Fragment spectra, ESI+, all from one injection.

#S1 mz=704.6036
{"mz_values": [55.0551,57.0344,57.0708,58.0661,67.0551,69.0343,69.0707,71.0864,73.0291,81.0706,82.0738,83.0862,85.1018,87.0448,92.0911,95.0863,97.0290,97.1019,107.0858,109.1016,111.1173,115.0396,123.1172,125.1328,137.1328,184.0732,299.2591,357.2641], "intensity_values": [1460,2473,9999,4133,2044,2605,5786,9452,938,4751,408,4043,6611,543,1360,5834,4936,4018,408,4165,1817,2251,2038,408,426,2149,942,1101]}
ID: The ion is C40H82NO8+. Retention 18.5 min.
Peaks:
- 357.2641 C20H37O5+
- 299.2591 C18H35O3+
- 184.0732 C9H12O4+•
- 137.1328 C10H17+
- 125.1328 C9H17+
- 123.1172 C9H15+
- 115.0396 C5H7O3+
- 111.1173 C8H15+
- 109.1016 C8H13+
- 107.0858 C8H11+
- 97.1019 C7H13+
- 97.0290 C5H5O2+
- 95.0863 C7H11+
- 87.0448 C4H7O2+
- 85.1018 C6H13+
- 83.0862 C6H11+
- 81.0706 C6H9+
- 73.0291 C3H5O2+
- 71.0864 C5H11+
- 69.0707 C5H9+
- 69.0343 C4H5O+
- 67.0551 C5H7+
- 57.0708 C4H9+
- 57.0344 C3H5O+
- 55.0551 C4H7+

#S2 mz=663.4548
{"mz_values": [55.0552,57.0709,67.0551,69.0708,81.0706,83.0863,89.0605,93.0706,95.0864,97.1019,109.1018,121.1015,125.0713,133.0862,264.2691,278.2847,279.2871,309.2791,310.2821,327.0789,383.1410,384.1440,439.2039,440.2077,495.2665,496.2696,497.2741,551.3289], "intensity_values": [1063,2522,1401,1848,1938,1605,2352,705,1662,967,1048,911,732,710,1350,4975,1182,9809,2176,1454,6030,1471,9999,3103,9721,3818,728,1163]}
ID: The ion is C42H64O4P+. Retention 18.8 min.
Chance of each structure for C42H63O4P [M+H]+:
- Tris(2,4-di-tert-butylphenyl)phosphate, CC(C)(C)c1ccc(OP(=O)(Oc2ccc(C(C)(C)C)cc2C(C)(C)C)Oc2ccc(C(C)(C)C)cc2C(C)(C)C)c(C(C)(C)C)c1 (14%)
- something else (86%)
Peaks:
- 551.3289 C34H48O4P+
- 495.2665 C30H40O4P+
- 439.2039 C26H32O4P+
- 383.1410 C22H24O4P+
- 327.0789 C18H16O4P+
- 109.1018 C8H13+
- 97.1019 C7H13+
- 95.0864 C7H11+
- 93.0706 C7H9+
- 83.0863 C6H11+
- 81.0706 C6H9+
- 69.0708 C5H9+
- 67.0551 C5H7+
- 57.0709 C4H9+
- 55.0552 C4H7+

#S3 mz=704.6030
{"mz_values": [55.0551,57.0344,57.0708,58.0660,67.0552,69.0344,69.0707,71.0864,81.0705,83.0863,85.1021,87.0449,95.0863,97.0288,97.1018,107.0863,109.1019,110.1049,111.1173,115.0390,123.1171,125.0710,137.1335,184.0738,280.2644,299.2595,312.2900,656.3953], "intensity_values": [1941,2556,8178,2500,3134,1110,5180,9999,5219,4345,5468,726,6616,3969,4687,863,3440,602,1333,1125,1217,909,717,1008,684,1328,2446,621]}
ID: The ion is C40H82NO8+. Retention 19.0 min.
Peaks:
- 312.2900 C19H38NO2+
- 299.2595 C18H35O3+
- 280.2644 C18H34NO+
- 184.0738 C9H12O4+•
- 137.1335 C10H17+
- 123.1171 C9H15+
- 115.0390 C5H7O3+
- 111.1173 C8H15+
- 109.1019 C8H13+
- 107.0863 C8H11+
- 97.1018 C7H13+
- 97.0288 C5H5O2+
- 95.0863 C7H11+
- 87.0449 C4H7O2+
- 85.1021 C6H13+
- 83.0863 C6H11+
- 81.0705 C6H9+
- 71.0864 C5H11+
- 69.0707 C5H9+
- 69.0344 C4H5O+
- 67.0552 C5H7+
- 57.0708 C4H9+
- 57.0344 C3H5O+
- 55.0551 C4H7+

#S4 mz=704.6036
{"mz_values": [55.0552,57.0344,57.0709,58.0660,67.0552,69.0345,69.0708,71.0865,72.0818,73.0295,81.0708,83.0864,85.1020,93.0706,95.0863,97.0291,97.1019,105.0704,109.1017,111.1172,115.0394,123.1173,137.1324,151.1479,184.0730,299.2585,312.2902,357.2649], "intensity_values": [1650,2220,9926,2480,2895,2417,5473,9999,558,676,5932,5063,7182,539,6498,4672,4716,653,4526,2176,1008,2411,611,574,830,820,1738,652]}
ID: The ion is C40H82NO8+. Retention 18.9 min.
Peaks:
- 357.2649 C20H37O5+
- 312.2902 C19H38NO2+
- 299.2585 C18H35O3+
- 151.1479 C11H19+
- 137.1324 C10H17+
- 123.1173 C9H15+
- 115.0394 C5H7O3+
- 111.1172 C8H15+
- 109.1017 C8H13+
- 105.0704 C8H9+
- 97.1019 C7H13+
- 97.0291 C5H5O2+
- 95.0863 C7H11+
- 93.0706 C7H9+
- 85.1020 C6H13+
- 83.0864 C6H11+
- 81.0708 C6H9+
- 73.0295 C3H5O2+
- 71.0865 C5H11+
- 69.0708 C5H9+
- 69.0345 C4H5O+
- 67.0552 C5H7+
- 57.0709 C4H9+
- 57.0344 C3H5O+
- 55.0552 C4H7+

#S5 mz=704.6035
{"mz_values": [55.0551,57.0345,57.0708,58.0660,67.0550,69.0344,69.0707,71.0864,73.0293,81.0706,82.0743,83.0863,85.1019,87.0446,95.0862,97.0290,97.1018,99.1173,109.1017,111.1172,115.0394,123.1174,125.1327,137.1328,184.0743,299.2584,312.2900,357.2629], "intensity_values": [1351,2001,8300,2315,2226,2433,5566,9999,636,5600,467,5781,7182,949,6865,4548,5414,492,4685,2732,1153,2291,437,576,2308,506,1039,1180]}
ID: The ion is C40H82NO8+. Retention 18.7 min.
Peaks:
- 312.2900 C19H38NO2+
- 299.2584 C18H35O3+
- 184.0743 C9H12O4+•
- 137.1328 C10H17+
- 125.1327 C9H17+
- 123.1174 C9H15+
- 115.0394 C5H7O3+
- 111.1172 C8H15+
- 109.1017 C8H13+
- 99.1173 C7H15+
- 97.1018 C7H13+
- 97.0290 C5H5O2+
- 95.0862 C7H11+
- 87.0446 C4H7O2+
- 85.1019 C6H13+
- 83.0863 C6H11+
- 81.0706 C6H9+
- 73.0293 C3H5O2+
- 71.0864 C5H11+
- 69.0707 C5H9+
- 69.0344 C4H5O+
- 67.0550 C5H7+
- 57.0708 C4H9+
- 57.0345 C3H5O+
- 55.0551 C4H7+

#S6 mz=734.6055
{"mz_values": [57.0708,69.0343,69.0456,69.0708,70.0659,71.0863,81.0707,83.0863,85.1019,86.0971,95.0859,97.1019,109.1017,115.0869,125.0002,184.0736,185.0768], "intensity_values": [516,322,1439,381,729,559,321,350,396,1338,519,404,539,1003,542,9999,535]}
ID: [M+H]+ of PC O-33:0, C41H84NO7P (rule-based lipid annotation). Sum composition; the individual chains are not resolved. Retention 18.4 min.
Peaks:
- 184.0736 C5H15NO4P+
- 125.0002 C2H6O4P+
- 109.1017 C8H13+
- 97.1019 C7H13+
- 95.0859 C7H11+
- 86.0971 C5H12N+
- 71.0863 C5H11+
- 70.0659 C4H8N+
- 57.0708 C4H9+

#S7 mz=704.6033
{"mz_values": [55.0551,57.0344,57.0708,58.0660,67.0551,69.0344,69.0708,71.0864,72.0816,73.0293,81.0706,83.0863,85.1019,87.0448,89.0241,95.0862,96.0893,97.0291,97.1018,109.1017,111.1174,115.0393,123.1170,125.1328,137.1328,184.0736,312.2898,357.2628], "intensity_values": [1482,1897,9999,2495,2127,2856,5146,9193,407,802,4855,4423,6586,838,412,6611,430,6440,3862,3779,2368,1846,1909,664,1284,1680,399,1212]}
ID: The ion is C40H82NO8+. Retention 18.5 min.
Peaks:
- 184.0736 C9H12O4+•
- 137.1328 C10H17+
- 125.1328 C9H17+
- 123.1170 C9H15+
- 115.0393 C5H7O3+
- 111.1174 C8H15+
- 109.1017 C8H13+
- 97.1018 C7H13+
- 97.0291 C5H5O2+
- 95.0862 C7H11+
- 89.0241 C3H5O3+
- 87.0448 C4H7O2+
- 85.1019 C6H13+
- 83.0863 C6H11+
- 81.0706 C6H9+
- 73.0293 C3H5O2+
- 71.0864 C5H11+
- 69.0708 C5H9+
- 69.0344 C4H5O+
- 67.0551 C5H7+
- 57.0708 C4H9+
- 57.0344 C3H5O+
- 55.0551 C4H7+

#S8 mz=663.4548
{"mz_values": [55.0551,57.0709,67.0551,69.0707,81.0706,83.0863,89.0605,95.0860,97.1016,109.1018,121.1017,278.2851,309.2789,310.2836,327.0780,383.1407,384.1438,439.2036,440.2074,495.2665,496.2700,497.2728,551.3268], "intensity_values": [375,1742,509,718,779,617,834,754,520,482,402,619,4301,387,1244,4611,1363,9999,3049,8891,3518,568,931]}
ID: Unassigned. Retention 18.4 min.

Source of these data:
Organism: Theonella swinhoei
Acquired on: Q Exactive
Preparation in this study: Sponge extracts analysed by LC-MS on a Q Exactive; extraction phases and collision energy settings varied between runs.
Extract: 1-phase extraction
Project: Theonella swinhoei (white chemotype)
